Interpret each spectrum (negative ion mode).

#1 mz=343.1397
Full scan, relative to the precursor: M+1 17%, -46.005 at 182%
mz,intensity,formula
71.013,19,
73.028,7,
85.028,5,
89.023,4,
101.023,30,
113.024,5,C5H5O3-
163.060,100,C6H11O5-
213.110,17,
213.136,20,
297.134,87,C15H21O6- loss of CH2O2
304.242,4,
ID: The ion is C16H23O8-. Another ion of the same compound would help confirm this. Eluted at 0.5 min. Energy setting: 30.

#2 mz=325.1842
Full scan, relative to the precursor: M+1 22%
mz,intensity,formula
183.011,1,C8H7O3S-
197.027,2,C9H9O3S-
198.035,1,C9H10O3S-•
249.186,1,C16H25O2- loss of C2H4OS
325.184,100,precursor
ID: Ion C18H29O3S-, likely [M-H]- of C18H30O3S; structure open. Likely class: Benzene and substituted derivatives. Eluted at 0.7 min. Energy setting: 30.
Structure candidates for C18H30O3S [M-H]-, most likely first: 4-dodecan-3-ylbenzenesulfonic acid, CCCCCCCCCC(CC)c1ccc(S(=O)(=O)O)cc1: 0.11; none of these: 0.89

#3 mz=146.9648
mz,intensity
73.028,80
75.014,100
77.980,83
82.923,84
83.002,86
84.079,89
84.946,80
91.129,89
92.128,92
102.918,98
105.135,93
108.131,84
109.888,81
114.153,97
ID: No annotation. Eluted at 1.0 min. Energy setting: 30.

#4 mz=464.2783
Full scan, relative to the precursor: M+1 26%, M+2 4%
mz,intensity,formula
78.958,3,
140.011,3,
196.037,10,C5H11NO5P-
214.048,2,
267.233,100,C17H31O2-
464.278,25,precursor
ID: lysophosphatidylethanolamine; LPE 17:1; C22H44NO7P; [M-H]-. The chain is known only by its carbons and double bonds. Eluted at 1.2 min. Energy setting: 30.

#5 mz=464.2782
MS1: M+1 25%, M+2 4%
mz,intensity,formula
78.958,4,
140.011,3,
196.038,11,C5H11NO5P-
212.847,2,
214.048,3,
267.233,100,C17H31O2-
464.278,22,precursor
ID: [M-H]- of LPE 17:1, C22H44NO7P (rule-based lipid annotation). Double-bond position and branching are not determined. Eluted at 1.2 min. Energy setting: 30.

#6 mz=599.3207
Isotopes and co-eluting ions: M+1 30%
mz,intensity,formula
78.958,14,
96.968,2,
152.995,44,C3H6O5P-
241.012,32,C6H10O8P-
283.228,2,
283.237,2,
283.264,83,C18H35O2-
315.048,15,C9H16O10P-
419.258,5,C21H40O6P-
599.321,100,precursor
ID: Fragments are those of a lysophosphatidylinositol. Mass fits LPI 18:0, C27H53O12P, as [M-H]-. Branching and the place of the chain on the backbone are not determined. Eluted at 1.3 min. Energy setting: 30.

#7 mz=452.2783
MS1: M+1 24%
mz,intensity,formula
78.957,3,
196.037,8,
214.049,3,
255.233,100,C16H31O2-
452.278,26,precursor
ID: [M-H]- of LPE 16:0, C21H44NO7P (rule-based lipid annotation). Eluted at 1.4 min. Energy setting: 30.

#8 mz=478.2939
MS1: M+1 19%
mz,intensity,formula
78.958,4,O3P-
140.011,2,
196.037,9,C5H11NO5P-
281.249,100,C18H33O2-
478.293,23,precursor
ID: lysophosphatidylethanolamine; LPE 18:1; C23H46NO7P; [M-H]-. Double-bond position and branching are not determined. Eluted at 1.5 min. Energy setting: 30.

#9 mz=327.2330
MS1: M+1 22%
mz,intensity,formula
221.154,4,C14H21O2-
229.196,7,C17H25- loss of C5H6O2
283.243,55,C21H31- loss of CO2
327.233,100,precursor
ID: Ion C22H31O2-, likely [M-H]- of C22H32O2; structure open. Eluted at 1.5 min. Energy setting: 30.

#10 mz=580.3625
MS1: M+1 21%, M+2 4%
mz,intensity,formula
78.958,2,
224.070,11,C7H15NO5P-
281.249,100,C18H33O2-
281.284,2,
506.245,3,
506.324,47,C25H49NO7P- loss of C3H6O2
ID: The ion is C28H55NO9P-. Likely class: Glycerophospholipids. Eluted at 1.5 min. Energy setting: 30.

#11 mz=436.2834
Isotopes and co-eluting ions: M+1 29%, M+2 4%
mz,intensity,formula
78.958,24,
109.069,1,
140.011,17,
152.995,3,C3H6O5P-
196.037,30,C5H11NO5P-
218.272,2,
237.222,1,
239.238,20,C16H31O-
375.229,4,
436.283,100,precursor
ID: The ion is C21H43NO6P-. Likely class: Glycerophospholipids. Eluted at 1.5 min. Energy setting: 30.

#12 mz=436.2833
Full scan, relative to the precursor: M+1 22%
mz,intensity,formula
78.958,27,
109.069,1,
122.000,1,
136.066,1,
140.011,20,
152.995,1,C3H6O5P-
196.037,33,C5H11NO5P-
220.219,2,
239.237,18,C16H31O-
300.051,1,
337.184,1,
375.230,5,C19H36O5P- loss of C2H7NO
436.283,100,precursor
ID: The ion is C21H43NO6P-. Likely class: Glycerophospholipids. Eluted at 1.6 min. Energy setting: 30.

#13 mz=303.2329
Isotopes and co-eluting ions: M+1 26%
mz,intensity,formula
71.012,1,
205.195,3,C15H25- loss of C5H6O2
231.212,1,C17H27- loss of C3H4O2
259.243,9,C19H31- loss of CO2
266.966,2,
285.224,1,
303.233,100,precursor
ID: The ion is C20H31O2-. Likely class: Fatty Acyls. Eluted at 1.7 min. Energy setting: 30.

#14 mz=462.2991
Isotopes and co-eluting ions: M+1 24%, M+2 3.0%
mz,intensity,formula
78.958,25,
140.011,21,
152.995,3,C3H6O5P-
196.037,38,C5H11NO5P-
265.254,19,C18H33O-
401.245,6,C21H38O5P- loss of C2H7NO
462.299,100,precursor
ID: The ion is C23H45NO6P-. Likely class: Glycerophospholipids. Eluted at 1.7 min. Energy setting: 30.

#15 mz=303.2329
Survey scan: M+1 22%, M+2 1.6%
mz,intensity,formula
205.196,2,C15H25- loss of C5H6O2
259.243,11,C19H31- loss of CO2
266.966,4,
303.233,100,precursor
ID: The ion is C20H31O2-. Likely class: Fatty Acyls. Possibly formed in the source. Eluted at 1.8 min. Energy setting: 30.

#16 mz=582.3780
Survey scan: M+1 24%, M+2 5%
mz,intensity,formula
78.958,3,
224.069,9,C7H15NO5P-
283.264,100,C18H35O2-
508.341,42,C25H51NO7P- loss of C3H6O2
ID: [M+CH3COO]- of LPC 18:0, C26H54NO7P; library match, given at the level the spectrum supports. (lysophosphatidylcholine). Eluted at 2.0 min. Energy setting: 30.

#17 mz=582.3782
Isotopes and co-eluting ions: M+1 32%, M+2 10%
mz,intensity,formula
78.958,3,
224.069,8,C7H15NO5P-
283.264,100,C18H35O2-
508.341,58,C25H51NO7P- loss of C3H6O2
ID: C26H54NO7P, seen as [M+CH3COO]-: LPC 18:0. Compound class: lysophosphatidylcholine. Eluted at 2.1 min. Energy setting: 30.

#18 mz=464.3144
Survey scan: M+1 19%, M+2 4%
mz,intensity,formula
78.958,30,
116.075,1,
140.011,24,C2H7NO4P-
152.995,2,
196.037,38,C5H11NO5P-
267.270,23,C18H35O-
403.260,5,
464.315,100,precursor
ID: The ion is C23H47NO6P-. Likely class: Glycerophospholipids. Eluted at 2.4 min. Energy setting: 30.

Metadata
Organism: Homo sapiens
Mass spectrometer: Thermo Q Exactive HF hybrid Orbitrap
Material: iPSC-derived cardiomyocytes
Method: reversed phase C18, negative mode
Time: 12 days
Treatment: fatty acid supplementation
Genotype: HADHA mutant
Mass range: lowmz
Title: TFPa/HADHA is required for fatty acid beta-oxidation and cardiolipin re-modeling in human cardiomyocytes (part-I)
